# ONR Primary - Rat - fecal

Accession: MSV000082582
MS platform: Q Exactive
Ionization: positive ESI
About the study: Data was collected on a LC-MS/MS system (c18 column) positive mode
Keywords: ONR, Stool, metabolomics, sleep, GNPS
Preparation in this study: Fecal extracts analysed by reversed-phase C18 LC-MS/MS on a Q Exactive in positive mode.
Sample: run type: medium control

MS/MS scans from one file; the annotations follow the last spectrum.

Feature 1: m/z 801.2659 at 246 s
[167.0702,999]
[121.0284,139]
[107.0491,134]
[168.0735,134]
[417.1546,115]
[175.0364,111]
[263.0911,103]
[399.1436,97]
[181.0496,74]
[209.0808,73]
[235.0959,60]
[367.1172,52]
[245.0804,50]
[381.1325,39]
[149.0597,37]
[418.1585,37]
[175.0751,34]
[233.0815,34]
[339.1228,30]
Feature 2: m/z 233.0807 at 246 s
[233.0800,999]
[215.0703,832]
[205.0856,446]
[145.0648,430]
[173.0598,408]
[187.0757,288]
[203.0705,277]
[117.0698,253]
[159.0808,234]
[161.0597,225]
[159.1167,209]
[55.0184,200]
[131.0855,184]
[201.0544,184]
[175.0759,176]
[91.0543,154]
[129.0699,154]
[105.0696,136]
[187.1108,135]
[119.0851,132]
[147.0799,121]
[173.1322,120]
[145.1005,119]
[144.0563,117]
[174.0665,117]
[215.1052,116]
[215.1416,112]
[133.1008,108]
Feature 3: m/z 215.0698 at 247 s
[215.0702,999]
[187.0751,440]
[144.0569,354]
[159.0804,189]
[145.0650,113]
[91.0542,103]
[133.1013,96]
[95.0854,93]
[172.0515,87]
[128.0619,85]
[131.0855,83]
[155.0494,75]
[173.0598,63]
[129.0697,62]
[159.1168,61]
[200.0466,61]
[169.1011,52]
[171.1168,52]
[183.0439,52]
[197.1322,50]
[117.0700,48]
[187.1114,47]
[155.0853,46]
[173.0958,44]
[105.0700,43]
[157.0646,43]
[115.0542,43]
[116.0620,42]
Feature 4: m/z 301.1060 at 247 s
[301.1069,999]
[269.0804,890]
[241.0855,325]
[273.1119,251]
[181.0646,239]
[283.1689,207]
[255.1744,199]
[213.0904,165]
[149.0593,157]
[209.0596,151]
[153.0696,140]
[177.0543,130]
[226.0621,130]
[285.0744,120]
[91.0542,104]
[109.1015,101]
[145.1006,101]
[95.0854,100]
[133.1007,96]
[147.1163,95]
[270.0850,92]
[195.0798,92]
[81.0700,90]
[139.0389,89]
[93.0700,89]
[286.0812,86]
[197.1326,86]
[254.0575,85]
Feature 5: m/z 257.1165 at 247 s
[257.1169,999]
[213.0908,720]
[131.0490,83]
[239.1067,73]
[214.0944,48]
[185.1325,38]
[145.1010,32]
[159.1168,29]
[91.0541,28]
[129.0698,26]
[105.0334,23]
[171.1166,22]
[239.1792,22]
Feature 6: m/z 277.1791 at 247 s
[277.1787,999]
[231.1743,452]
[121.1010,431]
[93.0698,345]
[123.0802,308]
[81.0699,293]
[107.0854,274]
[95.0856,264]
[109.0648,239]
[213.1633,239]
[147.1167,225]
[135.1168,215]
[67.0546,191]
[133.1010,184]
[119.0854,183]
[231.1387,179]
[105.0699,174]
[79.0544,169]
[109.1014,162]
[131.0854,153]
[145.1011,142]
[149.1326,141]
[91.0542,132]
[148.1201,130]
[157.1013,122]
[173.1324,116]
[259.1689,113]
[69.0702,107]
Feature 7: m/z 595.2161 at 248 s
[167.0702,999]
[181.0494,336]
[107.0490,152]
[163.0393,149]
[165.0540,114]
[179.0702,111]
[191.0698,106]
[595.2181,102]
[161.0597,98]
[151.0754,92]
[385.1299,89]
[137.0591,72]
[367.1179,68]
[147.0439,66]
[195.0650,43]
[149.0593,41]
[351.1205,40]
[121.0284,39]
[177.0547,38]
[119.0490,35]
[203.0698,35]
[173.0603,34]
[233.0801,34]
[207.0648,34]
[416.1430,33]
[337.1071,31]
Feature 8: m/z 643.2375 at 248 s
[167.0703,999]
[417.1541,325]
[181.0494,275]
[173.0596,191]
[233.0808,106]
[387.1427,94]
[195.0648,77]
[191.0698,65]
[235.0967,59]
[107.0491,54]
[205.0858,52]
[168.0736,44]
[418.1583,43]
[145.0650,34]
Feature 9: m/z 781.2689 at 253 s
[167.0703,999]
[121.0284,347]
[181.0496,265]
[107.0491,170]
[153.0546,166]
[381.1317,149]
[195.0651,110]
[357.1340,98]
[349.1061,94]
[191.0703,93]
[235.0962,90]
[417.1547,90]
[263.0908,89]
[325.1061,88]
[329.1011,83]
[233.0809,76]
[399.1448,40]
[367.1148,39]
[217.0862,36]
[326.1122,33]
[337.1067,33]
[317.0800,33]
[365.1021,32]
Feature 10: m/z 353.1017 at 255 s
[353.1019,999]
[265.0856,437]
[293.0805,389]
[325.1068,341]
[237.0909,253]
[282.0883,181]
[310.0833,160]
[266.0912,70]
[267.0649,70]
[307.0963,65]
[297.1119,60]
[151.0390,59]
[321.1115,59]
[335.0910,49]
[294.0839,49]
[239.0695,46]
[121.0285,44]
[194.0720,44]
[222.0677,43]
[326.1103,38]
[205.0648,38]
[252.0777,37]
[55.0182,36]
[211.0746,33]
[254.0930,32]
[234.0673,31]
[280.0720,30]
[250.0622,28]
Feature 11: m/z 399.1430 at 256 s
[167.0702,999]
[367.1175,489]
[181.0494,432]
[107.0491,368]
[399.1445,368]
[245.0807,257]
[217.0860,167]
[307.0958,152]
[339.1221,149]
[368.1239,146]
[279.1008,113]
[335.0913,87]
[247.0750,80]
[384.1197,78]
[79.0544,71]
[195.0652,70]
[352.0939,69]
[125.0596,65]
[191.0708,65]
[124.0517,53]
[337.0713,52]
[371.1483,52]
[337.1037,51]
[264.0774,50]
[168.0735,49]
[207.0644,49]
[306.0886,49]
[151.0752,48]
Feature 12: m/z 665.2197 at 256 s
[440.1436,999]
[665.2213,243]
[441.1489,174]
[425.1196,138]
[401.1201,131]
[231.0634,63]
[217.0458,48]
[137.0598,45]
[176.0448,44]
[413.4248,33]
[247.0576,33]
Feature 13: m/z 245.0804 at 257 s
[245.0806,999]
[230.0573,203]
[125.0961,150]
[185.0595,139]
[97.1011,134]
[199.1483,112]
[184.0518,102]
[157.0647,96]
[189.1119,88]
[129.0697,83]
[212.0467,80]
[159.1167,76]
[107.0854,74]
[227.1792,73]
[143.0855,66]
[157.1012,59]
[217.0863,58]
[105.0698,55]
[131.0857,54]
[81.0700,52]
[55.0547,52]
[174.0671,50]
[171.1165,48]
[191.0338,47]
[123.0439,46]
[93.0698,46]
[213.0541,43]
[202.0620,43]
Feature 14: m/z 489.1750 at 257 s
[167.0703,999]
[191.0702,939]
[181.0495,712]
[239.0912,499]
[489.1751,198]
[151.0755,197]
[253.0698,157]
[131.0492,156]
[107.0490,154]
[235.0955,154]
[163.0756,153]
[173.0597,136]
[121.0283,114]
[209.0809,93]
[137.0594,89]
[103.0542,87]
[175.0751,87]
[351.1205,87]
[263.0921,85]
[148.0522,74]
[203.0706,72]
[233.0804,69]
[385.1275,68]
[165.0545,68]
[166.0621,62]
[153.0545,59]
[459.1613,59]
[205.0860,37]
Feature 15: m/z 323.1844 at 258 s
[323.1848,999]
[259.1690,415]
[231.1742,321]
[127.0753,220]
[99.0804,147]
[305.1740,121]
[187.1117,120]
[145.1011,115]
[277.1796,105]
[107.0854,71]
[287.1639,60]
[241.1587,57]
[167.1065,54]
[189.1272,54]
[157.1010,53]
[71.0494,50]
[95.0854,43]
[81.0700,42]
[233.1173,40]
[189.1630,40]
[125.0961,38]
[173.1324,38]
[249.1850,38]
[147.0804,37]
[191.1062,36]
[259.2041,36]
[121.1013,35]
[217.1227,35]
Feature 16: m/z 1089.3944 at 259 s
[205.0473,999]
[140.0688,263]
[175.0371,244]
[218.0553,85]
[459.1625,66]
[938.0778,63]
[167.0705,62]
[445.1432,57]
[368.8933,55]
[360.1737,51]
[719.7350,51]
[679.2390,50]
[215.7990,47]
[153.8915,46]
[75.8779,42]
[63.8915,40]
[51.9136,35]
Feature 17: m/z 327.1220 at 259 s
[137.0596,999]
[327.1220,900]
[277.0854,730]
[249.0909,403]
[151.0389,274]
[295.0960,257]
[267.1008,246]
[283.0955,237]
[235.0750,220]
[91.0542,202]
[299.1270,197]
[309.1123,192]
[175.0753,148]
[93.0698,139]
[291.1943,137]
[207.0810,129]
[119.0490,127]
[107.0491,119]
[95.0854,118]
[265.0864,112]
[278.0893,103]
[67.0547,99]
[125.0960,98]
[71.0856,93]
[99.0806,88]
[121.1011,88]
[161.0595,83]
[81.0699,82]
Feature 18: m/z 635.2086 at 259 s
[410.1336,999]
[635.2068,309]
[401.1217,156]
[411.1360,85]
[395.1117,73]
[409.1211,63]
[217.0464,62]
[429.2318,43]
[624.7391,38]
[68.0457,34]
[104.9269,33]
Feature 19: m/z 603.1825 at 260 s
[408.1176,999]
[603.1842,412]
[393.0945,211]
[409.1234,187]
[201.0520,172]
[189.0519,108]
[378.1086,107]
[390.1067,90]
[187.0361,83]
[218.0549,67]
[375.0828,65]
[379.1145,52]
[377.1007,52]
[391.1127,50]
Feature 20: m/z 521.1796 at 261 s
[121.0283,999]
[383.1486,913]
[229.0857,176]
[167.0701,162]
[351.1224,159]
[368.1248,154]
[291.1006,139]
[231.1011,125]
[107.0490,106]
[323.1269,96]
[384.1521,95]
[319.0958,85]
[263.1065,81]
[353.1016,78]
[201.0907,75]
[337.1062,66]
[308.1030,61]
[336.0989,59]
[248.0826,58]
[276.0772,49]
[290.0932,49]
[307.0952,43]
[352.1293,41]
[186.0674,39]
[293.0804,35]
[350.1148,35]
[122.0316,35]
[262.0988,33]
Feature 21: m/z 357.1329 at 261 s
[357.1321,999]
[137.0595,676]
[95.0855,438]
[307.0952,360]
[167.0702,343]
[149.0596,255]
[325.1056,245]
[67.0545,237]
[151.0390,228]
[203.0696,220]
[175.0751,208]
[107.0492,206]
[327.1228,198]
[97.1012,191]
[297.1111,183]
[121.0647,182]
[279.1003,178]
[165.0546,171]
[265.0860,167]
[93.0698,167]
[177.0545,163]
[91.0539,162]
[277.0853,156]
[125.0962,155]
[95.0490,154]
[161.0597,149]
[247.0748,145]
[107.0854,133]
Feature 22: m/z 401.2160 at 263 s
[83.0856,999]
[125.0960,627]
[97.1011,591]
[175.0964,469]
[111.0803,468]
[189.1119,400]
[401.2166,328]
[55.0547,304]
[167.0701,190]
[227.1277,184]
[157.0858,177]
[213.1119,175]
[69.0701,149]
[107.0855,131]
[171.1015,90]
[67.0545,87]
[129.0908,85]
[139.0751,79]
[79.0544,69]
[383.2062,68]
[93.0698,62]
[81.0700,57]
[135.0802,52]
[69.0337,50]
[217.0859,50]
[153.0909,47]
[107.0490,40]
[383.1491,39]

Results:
1 (801.2659): Unknown.
2 (233.0807): The ion is C13H13O4+.
3 (215.0698): The ion is C13H11O3+. May be an in-source fragment of 2.
4 (301.1060): The ion is C17H17O5+.
5 (257.1165): The ion is C16H17O3+.
6 (277.1791): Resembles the [M+H-H2O]+ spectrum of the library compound (C=C1CCC2C(C)(C(=O)O)CCCC2(C)C1CCC(=CCO)CO, m/z 319.2268); the precursor differs by -C3H6. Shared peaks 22, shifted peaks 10. That gives C17H25O3+. The link is tentative.
7 (595.2161): The ion is C32H35O11+. (p = 0.94)
8 (643.2375): C33H39O13+; most likely C33H38O13 as [M+H]+. No structure assigned.
9 (781.2689): C40H45O16+; most likely C40H44O16 as [M+H]+. No structure assigned. (p = 0.97)
10 (353.1017): The ion is C20H17O6+. (p = 1.00)
11 (399.1430): The ion is C22H23O7+. (p = 0.99).
Chance of each structure: COc1cc(C=C2C(=O)OCC2Cc2cc(OC)c(O)c(OC)c2)cc(OC)c1O as [M+H-H2O]+ (in silico) 8% | Ciwujiatone, COc1cc(C(=O)C2COC(c3cc(OC)c(O)c(OC)c3)C2CO)cc(OC)c1O as [M+H-2H2O]+ 7% | other 85%
12 (665.2197): C33H38NaO13+; most likely C33H38O13 as [M+Na]+. No structure assigned. Likely class: Furanoid lignans. (p = 0.98).
Chance of each structure for C33H38O13 [M+Na]+: HDPP-syringaresinol, COc1cc(C(=O)C(CO)Oc2c(OC)cc(C3OCC4C(c5cc(OC)c(O)c(OC)c5)OCC34)cc2OC)cc(OC)c1O (in silico) 23% | other 77%
13 (245.0804): The ion is C14H13O4+.
14 (489.1750): Best ion formula, uncertain: C25H29O10+. (p = 0.51)
15 (323.1844): The ion is C18H27O5+. (p = 0.99)
16 (1089.3944): No confident match or formula.
17 (327.1220): The ion is C19H19O5+. (p = 1.00)
18 (635.2086): C32H36NaO12+; most likely C32H36O12 as [M+Na]+. No structure assigned.
Chance of each structure for C32H36O12 [M+Na]+: COc1cc(C2OCC3C(c4cc(OC)c(OC(CO)C(=O)c5cc(OC)c(O)c(OC)c5)c(OC)c4)OCC23)ccc1O (in silico) 15% | COc1cc(C2OCC3C(c4cc(OC)c(OC(CO)C(=O)c5ccc(OC)c(O)c5OC)c(OC)c4)OCC23)ccc1O (in silico) 3% | other 82%
19 (603.1825): C31H32NaO11+; most likely C31H32O11 as [M+Na]+. No structure assigned. Likely class: 2-arylbenzofuran flavonoids. (p = 0.99).
Chance of each structure for C31H32O11 [M+Na]+: COc1cc(C(=O)C(CO)Oc2c(OC)cc(C3Oc4c(OC)cc(C=CC=O)cc4C3CO)cc2OC)ccc1O (in silico) 16% | other 84%
20 (521.1796): The ion is C29H29O9+. (p = 0.93)
21 (357.1329): The ion is C20H21O6+.
Chance of each structure for C20H20O6 [M+H]+: Balanophonin, COc1cc(C2Oc3c(OC)cc(C=CC=O)cc3C2CO)ccc1O 10% | other 90%
22 (401.2160): Best ion formula, uncertain: C20H33O8+.
